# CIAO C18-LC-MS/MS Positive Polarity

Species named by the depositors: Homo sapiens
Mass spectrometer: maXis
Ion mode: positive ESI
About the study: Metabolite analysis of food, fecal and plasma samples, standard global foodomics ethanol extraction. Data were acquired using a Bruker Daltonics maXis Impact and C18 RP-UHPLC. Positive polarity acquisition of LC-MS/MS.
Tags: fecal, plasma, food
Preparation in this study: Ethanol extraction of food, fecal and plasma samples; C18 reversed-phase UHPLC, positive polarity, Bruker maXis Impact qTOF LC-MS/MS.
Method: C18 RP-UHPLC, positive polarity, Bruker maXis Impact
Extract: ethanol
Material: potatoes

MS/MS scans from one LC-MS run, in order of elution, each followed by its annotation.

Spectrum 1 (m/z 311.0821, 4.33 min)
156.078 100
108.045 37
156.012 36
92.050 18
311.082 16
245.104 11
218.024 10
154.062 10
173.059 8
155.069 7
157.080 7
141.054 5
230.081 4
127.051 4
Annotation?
The ion is C12H15N4O4S+. Class: Benzene and substituted derivatives.
Fragment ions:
  m/z 92.050 C6H6N+
  m/z 108.045 C6H6NO+
  m/z 154.062 C6H8N3O2+
  m/z 156.012 C6H6NO2S+
  m/z 156.078 C6H10N3O2+
  m/z 218.024 C6H8N3O4S+ (C6H7N lost)
  m/z 245.104 C12H13N4O2+ (H2O2S lost)
  m/z 311.082 C12H15N4O4S+ precursor

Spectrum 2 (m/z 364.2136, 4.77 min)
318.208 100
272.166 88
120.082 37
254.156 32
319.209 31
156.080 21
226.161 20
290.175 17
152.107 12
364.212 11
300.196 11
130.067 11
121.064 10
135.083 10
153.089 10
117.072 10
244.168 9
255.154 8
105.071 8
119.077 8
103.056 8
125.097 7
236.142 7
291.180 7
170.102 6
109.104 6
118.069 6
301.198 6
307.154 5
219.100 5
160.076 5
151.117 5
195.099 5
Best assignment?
C20H30NO5+; most likely C20H29NO5 as [M+H]+. No structure assigned. Class: Carboxylic acids and derivatives.
Fragment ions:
  m/z 103.056 C8H7+
  m/z 105.071 C8H9+
  m/z 120.082 C8H10N+
  m/z 125.097 C8H13O+
  m/z 152.107 C9H14NO+
  m/z 226.161 C16H20N+
  m/z 254.156 C17H20NO+
  m/z 272.166 C17H22NO2+ (C3H8O3 lost)
  m/z 318.208 C19H28NO3+ (CH2O2 lost)
  m/z 364.212 C20H30NO5+ precursor

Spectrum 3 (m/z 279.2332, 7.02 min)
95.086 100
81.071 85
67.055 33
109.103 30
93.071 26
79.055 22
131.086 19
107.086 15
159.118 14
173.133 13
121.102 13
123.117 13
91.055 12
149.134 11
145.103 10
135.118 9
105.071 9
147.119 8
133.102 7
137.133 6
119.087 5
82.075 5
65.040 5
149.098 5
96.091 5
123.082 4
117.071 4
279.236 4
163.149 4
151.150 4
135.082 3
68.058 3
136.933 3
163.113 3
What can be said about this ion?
The ion is C18H31O2+. Class: Fatty Acyls.
Fragment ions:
  m/z 65.040 C5H5+
  m/z 67.055 C5H7+
  m/z 79.055 C6H7+
  m/z 81.071 C6H9+
  m/z 91.055 C7H7+
  m/z 93.071 C7H9+
  m/z 95.086 C7H11+
  m/z 105.071 C8H9+
  m/z 107.086 C8H11+
  m/z 109.103 C8H13+
  m/z 117.071 C9H9+
  m/z 119.087 C9H11+
  m/z 121.102 C9H13+
  m/z 123.082 C8H11O+
  m/z 123.117 C9H15+
  m/z 131.086 C10H11+
  m/z 133.102 C10H13+
  m/z 135.118 C10H15+
  m/z 137.133 C10H17+
  m/z 145.103 C11H13+
  m/z 149.098 C10H13O+
  m/z 149.134 C11H17+
  m/z 163.149 C12H19+
  m/z 279.236 C18H31O2+ precursor

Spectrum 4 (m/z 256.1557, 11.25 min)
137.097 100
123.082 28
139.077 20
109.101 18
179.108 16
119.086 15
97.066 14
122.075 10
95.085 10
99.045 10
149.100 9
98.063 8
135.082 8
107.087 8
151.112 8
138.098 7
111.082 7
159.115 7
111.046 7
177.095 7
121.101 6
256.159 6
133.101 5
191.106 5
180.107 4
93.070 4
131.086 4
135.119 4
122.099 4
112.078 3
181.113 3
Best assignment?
The ion is C13H22NO4+.
Fragment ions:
  m/z 93.070 C7H9+
  m/z 95.085 C7H11+
  m/z 97.066 C6H9O+
  m/z 99.045 C5H7O2+
  m/z 107.087 C8H11+
  m/z 109.101 C8H13+
  m/z 111.082 C7H11O+
  m/z 119.086 C9H11+
  m/z 121.101 C9H13+
  m/z 123.082 C8H11O+
  m/z 131.086 C10H11+
  m/z 135.082 C9H11O+
  m/z 137.097 C9H13O+
  m/z 139.077 C8H11O2+
  m/z 151.112 C10H15O+
  m/z 179.108 C11H15O2+ (C2H7NO2 lost)

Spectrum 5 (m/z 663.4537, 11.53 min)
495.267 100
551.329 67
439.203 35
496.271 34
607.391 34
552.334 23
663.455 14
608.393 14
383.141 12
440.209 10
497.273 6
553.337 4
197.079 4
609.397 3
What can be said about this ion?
C42H63O4P, seen as [M+H]+. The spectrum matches Tris(2,4-di-tert-butylphenyl)phosphate, CC(C)(C)c1ccc(OP(=O)(Oc2ccc(C(C)(C)C)cc2C(C)(C)C)Oc2ccc(C(C)(C)C)cc2C(C)(C)C)c(C(C)(C)C)c1 (MSI level 2).
Fragment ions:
  m/z 495.267 C30H40O4P+
  m/z 663.455 C42H64O4P+ precursor

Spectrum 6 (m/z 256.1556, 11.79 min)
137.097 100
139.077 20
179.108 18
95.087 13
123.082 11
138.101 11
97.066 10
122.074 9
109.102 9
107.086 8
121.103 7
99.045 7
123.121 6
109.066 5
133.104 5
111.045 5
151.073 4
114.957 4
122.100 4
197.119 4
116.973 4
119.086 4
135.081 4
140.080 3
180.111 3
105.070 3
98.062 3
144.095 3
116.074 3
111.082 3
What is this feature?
The ion is C13H22NO4+.
Fragment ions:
  m/z 95.087 C7H11+
  m/z 97.066 C6H9O+
  m/z 99.045 C5H7O2+
  m/z 107.086 C8H11+
  m/z 109.066 C7H9O+
  m/z 109.102 C8H13+
  m/z 111.045 C6H7O2+
  m/z 121.103 C9H13+
  m/z 123.082 C8H11O+
  m/z 137.097 C9H13O+
  m/z 139.077 C8H11O2+
  m/z 179.108 C11H15O2+ (C2H7NO2 lost)

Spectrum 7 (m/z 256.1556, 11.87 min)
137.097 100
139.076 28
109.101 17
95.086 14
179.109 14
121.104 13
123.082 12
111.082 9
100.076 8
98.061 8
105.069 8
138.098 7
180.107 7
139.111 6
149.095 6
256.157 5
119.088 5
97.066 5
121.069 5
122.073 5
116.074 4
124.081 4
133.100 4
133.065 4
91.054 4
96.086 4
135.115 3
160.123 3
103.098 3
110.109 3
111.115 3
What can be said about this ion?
The ion is C13H22NO4+.
Fragment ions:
  m/z 95.086 C7H11+
  m/z 97.066 C6H9O+
  m/z 98.061 C5H8NO+
  m/z 100.076 C5H10NO+
  m/z 109.101 C8H13+
  m/z 111.082 C7H11O+
  m/z 137.097 C9H13O+
  m/z 139.076 C8H11O2+
  m/z 256.157 C13H22NO4+ precursor

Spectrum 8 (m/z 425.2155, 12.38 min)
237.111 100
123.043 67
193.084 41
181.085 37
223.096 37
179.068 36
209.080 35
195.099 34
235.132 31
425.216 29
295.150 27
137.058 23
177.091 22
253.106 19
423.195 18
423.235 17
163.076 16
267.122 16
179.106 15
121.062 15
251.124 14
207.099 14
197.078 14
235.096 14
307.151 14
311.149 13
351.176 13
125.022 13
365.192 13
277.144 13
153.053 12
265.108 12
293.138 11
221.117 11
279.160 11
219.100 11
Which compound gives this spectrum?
C20H34NaO8+; most likely C20H34O8 as [M+Na]+. No structure assigned.
Fragment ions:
  m/z 121.062 C6H10NaO+
  m/z 125.022 C4H6NaO3+
  m/z 137.058 C6H10NaO2+
  m/z 153.053 C6H10NaO3+
  m/z 163.076 C10H11O2+
  m/z 179.068 C8H12NaO3+
  m/z 179.106 C9H16NaO2+
  m/z 181.085 C8H14NaO3+
  m/z 193.084 C9H14NaO3+
  m/z 209.080 C9H14NaO4+
  m/z 219.100 C11H16NaO3+
  m/z 221.117 C11H18NaO3+
  m/z 223.096 C10H16NaO4+
  m/z 235.096 C11H16NaO4+
  m/z 235.132 C12H20NaO3+
  m/z 237.111 C11H18NaO4+
  m/z 253.106 C11H18NaO5+
  m/z 265.108 C12H18NaO5+
  m/z 267.122 C12H20NaO5+
  m/z 277.144 C14H22NaO4+
  m/z 279.160 C14H24NaO4+
  m/z 293.138 C14H22NaO5+
  m/z 311.149 C14H24NaO6+
  m/z 425.216 C20H34NaO8+ precursor

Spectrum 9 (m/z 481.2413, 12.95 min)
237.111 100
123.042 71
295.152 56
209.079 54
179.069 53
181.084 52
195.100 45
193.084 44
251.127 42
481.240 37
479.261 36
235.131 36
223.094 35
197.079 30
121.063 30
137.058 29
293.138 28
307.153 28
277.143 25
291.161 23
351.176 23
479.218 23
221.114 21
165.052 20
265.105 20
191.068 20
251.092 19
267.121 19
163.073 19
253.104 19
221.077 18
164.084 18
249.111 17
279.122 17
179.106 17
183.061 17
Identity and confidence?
No confident match or formula.

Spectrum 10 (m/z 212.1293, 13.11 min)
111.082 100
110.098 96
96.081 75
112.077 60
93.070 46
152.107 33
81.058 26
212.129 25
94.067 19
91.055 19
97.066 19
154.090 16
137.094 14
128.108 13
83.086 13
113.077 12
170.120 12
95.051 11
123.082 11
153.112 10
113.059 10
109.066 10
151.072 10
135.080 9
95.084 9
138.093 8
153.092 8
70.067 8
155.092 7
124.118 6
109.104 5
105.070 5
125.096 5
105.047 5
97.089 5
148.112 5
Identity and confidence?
The ion is C11H18NO3+.
Fragment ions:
  m/z 83.086 C6H11+
  m/z 91.055 C7H7+
  m/z 93.070 C7H9+
  m/z 95.051 C6H7O+
  m/z 96.081 C6H10N+
  m/z 97.066 C6H9O+
  m/z 105.070 C8H9+
  m/z 109.066 C7H9O+
  m/z 110.098 C7H12N+
  m/z 111.082 C7H11O+
  m/z 112.077 C6H10NO+
  m/z 123.082 C8H11O+ (C3H7NO2 lost)
  m/z 128.108 C7H14NO+ (C4H4O2 lost)
  m/z 138.093 C8H12NO+ (C3H6O2 lost)
  m/z 152.107 C9H14NO+ (C2H4O2 lost)
  m/z 153.092 C9H13O2+ (C2H5NO lost)
  m/z 212.129 C11H18NO3+ precursor
